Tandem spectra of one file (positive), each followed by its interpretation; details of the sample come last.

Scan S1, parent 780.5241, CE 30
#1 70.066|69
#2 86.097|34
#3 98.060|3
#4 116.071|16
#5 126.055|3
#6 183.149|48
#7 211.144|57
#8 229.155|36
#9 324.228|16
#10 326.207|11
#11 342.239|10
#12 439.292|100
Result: Unknown.

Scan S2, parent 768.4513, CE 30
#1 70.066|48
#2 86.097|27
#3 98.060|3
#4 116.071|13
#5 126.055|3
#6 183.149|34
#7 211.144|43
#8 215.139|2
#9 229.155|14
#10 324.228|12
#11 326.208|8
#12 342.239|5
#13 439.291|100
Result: Unknown.

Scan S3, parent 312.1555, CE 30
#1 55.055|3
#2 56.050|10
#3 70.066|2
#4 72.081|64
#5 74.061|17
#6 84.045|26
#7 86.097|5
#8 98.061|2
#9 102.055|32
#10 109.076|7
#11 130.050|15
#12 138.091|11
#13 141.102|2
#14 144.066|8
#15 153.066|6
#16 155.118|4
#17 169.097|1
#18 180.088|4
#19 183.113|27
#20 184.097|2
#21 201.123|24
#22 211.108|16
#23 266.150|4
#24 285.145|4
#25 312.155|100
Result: Ion formula C14H22N3O5+; adduct and structure open.
Chance of each structure for C14H25N3O7 [M+H-2H2O]+: Glu-Val-Thr, CC(C)C(NC(=O)C(N)CCC(=O)O)C(=O)NC(C(=O)O)C(C)O: 10% | not listed: 90%
Peaks: m/z 55.055 C4H7+ | m/z 56.050 C3H6N+ | m/z 72.081 C4H10N+ | m/z 74.061 C3H8NO+ | m/z 84.045 C4H6NO+ | m/z 86.097 C5H12N+ | m/z 102.055 C4H8NO2+ | m/z 109.076 C6H9N2+ | m/z 130.050 C5H8NO3+ | m/z 138.091 C8H12NO+ | m/z 144.066 C6H10NO3+ | m/z 153.066 C7H9N2O2+ | m/z 155.118 C8H15N2O+ | m/z 183.113 C9H15N2O2+ | m/z 201.123 C9H17N2O3+ | m/z 211.108 C10H15N2O3+ | m/z 266.150 C13H20N3O3+ (CH2O2 lost) | m/z 285.145 C13H21N2O5+ (HCN lost) | m/z 312.155 C14H22N3O5+ precursor

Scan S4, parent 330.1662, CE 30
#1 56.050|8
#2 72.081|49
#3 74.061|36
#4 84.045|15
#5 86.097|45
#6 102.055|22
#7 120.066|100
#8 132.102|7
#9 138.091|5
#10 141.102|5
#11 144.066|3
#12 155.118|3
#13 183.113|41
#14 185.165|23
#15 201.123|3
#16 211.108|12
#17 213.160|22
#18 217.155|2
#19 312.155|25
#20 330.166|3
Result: Ion formula C14H24N3O6+; adduct and structure open.
Peaks: m/z 56.050 C3H6N+ | m/z 72.081 C4H10N+ | m/z 74.061 C3H8NO+ | m/z 84.045 C4H6NO+ | m/z 86.097 C5H12N+ | m/z 102.055 C4H8NO2+ | m/z 120.066 C4H10NO3+ | m/z 132.102 C6H14NO2+ | m/z 138.091 C8H12NO+ | m/z 141.102 C7H13N2O+ | m/z 183.113 C9H15N2O2+ | m/z 185.165 C10H21N2O+ | m/z 211.108 C10H15N2O3+ | m/z 213.160 C11H21N2O2+ | m/z 312.155 C14H22N3O5+ (H2O lost) | m/z 330.166 C14H24N3O6+ precursor

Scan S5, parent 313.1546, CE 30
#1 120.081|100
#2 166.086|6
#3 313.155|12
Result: Ion formula C18H21N2O3+; adduct and structure open. Likely class: Carboxylic acids and derivatives.
Peaks: m/z 120.081 C8H10N+ | m/z 166.086 C9H12NO2+ | m/z 313.155 C18H21N2O3+ precursor

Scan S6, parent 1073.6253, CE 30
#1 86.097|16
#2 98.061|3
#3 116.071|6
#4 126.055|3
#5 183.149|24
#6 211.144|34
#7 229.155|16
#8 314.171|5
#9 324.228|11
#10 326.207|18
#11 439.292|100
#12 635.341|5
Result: No annotation.

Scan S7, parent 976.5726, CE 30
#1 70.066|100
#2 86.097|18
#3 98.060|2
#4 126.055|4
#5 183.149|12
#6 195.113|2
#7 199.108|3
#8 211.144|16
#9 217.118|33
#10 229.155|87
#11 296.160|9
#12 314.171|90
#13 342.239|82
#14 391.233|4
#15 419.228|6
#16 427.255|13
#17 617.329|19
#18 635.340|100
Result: Unknown.

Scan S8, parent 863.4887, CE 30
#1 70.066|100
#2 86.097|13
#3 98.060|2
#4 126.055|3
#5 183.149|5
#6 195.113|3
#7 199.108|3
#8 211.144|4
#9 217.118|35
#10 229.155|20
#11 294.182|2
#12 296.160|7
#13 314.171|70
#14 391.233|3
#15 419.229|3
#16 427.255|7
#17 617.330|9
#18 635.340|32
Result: Unassigned.

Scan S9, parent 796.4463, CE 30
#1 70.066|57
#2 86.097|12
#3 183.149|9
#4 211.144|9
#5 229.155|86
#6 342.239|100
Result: Unknown.

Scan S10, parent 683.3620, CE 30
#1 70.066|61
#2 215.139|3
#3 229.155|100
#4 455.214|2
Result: Unknown.

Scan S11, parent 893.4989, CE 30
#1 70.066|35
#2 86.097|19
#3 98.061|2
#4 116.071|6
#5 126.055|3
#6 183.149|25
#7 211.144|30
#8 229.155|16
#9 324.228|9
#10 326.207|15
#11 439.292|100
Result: Unknown.

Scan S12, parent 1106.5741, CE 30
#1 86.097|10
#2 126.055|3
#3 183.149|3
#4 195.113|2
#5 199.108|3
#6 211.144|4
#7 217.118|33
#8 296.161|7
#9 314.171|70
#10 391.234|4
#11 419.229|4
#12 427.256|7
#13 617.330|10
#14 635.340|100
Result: No confident match or formula.

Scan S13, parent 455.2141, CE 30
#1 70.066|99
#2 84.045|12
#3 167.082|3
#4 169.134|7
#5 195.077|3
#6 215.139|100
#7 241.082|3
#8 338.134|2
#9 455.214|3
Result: Ion formula C20H31N4O8+; adduct and structure open.
Peaks: m/z 70.066 C4H8N+ | m/z 84.045 C4H6NO+ | m/z 169.134 C9H17N2O+ | m/z 215.139 C10H19N2O3+ | m/z 455.214 C20H31N4O8+ precursor

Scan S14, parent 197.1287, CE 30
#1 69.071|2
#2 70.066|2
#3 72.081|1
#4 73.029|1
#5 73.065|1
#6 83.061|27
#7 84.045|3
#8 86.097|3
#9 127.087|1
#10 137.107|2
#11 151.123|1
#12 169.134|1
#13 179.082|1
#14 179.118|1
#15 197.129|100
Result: Ion formula C10H17N2O2+; adduct and structure open. Possibly formed in the source.
Peaks: m/z 69.071 C5H9+ | m/z 70.066 C4H8N+ | m/z 72.081 C4H10N+ | m/z 83.061 C4H7N2+ | m/z 84.045 C4H6NO+ | m/z 86.097 C5H12N+ | m/z 127.087 C6H11N2O+ (C4H6O lost) | m/z 137.107 C8H13N2+ (C2H4O2 lost) | m/z 197.129 C10H17N2O2+ precursor

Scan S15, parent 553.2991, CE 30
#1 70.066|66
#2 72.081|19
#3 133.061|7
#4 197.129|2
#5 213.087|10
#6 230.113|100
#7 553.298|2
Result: Ion formula C25H41N6O8+; adduct and structure open.
Peaks: m/z 70.066 C4H8N+ | m/z 72.081 C4H10N+ | m/z 133.061 C4H9N2O3+ | m/z 213.087 C9H13N2O4+ | m/z 230.113 C9H16N3O4+ | m/z 553.298 C25H41N6O8+ precursor

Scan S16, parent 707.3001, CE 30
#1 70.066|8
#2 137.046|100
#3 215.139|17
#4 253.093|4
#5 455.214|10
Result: Unknown.

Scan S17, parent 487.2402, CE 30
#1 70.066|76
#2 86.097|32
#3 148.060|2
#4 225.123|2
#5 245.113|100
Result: Ion formula C21H35N4O9+; adduct and structure open. Likely class: Polypeptides.
Peaks: m/z 70.066 C4H8N+ | m/z 86.097 C5H12N+ | m/z 245.113 C10H17N2O5+

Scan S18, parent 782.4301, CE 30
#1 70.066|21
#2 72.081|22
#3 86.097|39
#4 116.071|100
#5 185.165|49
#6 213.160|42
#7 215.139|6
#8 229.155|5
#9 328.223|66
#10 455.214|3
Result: Unknown.

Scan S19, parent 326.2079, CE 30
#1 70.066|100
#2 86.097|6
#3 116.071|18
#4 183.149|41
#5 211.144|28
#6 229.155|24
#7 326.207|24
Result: C16H28N3O4+; most likely C16H27N3O4 as [M+H]+. No structure assigned.
Chance of each structure for C16H27N3O4 [M+H]+: Pro-Ile-Pro, CCC(C)C(NC(=O)C1CCCN1)C(=O)N1CCCC1C(=O)O: 15% | Ile-Pro-Pro, CCC(C)C(N)C(=O)N1CCCC1C(=O)N1CCCC1C(=O)O: 8% | Pro-Leu-Pro, CC(C)CC(NC(=O)C1CCCN1)C(=O)N1CCCC1C(=O)O: 7% | not listed: 70%
Peaks: m/z 70.066 C4H8N+ | m/z 86.097 C5H12N+ | m/z 116.071 C5H10NO2+ | m/z 183.149 C10H19N2O+ | m/z 211.144 C11H19N2O2+ | m/z 229.155 C11H21N2O3+ (C5H7NO lost) | m/z 326.207 C16H28N3O4+ precursor

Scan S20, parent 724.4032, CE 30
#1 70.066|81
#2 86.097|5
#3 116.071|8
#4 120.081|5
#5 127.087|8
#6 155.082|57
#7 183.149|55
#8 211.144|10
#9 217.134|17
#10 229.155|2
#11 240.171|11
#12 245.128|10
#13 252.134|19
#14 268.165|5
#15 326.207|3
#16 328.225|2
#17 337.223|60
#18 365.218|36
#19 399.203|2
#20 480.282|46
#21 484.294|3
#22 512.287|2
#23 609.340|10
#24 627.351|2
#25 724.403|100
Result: C37H54N7O8+; most likely C37H53N7O8 as [M+H]+. No structure assigned. Likely class: Polypeptides.
Chance of each structure for C37H53N7O8 [M+H]+: CCC(C)C(NC(=O)C1CCCN1C(=O)CNC(=O)C1CCCN1C(=O)C(Cc1ccccc1)NC(=O)C1CCCN1)C(=O)N1CCCC1C(=O)O (in silico): 9% | CC(C)CC(NC(=O)C1CCCN1C(=O)CNC(=O)C1CCCN1C(=O)C(Cc1ccccc1)NC(=O)C1CCCN1)C(=O)N1CCCC1C(=O)O (in silico): 3% | not listed: 88%
Peaks: m/z 70.066 C4H8N+ | m/z 86.097 C5H12N+ | m/z 116.071 C5H10NO2+ | m/z 120.081 C8H10N+ | m/z 127.087 C6H11N2O+ | m/z 155.082 C7H11N2O2+ | m/z 183.149 C10H19N2O+ | m/z 211.144 C11H19N2O2+ | m/z 217.134 C13H17N2O+ | m/z 240.171 C12H22N3O2+ | m/z 245.128 C14H17N2O2+ | m/z 252.134 C12H18N3O3+ | m/z 268.165 C13H22N3O3+ | m/z 480.282 C23H38N5O6+ | m/z 609.340 C32H45N6O6+ | m/z 724.403 C37H54N7O8+ precursor

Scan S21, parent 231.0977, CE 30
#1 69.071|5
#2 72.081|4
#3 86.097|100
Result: Ion formula C9H15N2O5+; adduct and structure open. This ion alone may not settle the call.
Peaks: m/z 69.071 C5H9+ | m/z 72.081 C4H10N+ | m/z 86.097 C5H12N+

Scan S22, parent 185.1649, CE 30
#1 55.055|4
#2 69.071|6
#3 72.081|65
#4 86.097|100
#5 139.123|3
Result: Ion formula C10H21N2O+; adduct and structure open. Likely class: Carboxylic acids and derivatives.
Peaks: m/z 55.055 C4H7+ | m/z 69.071 C5H9+ | m/z 72.081 C4H10N+ | m/z 86.097 C5H12N+ (C5H9NO lost)
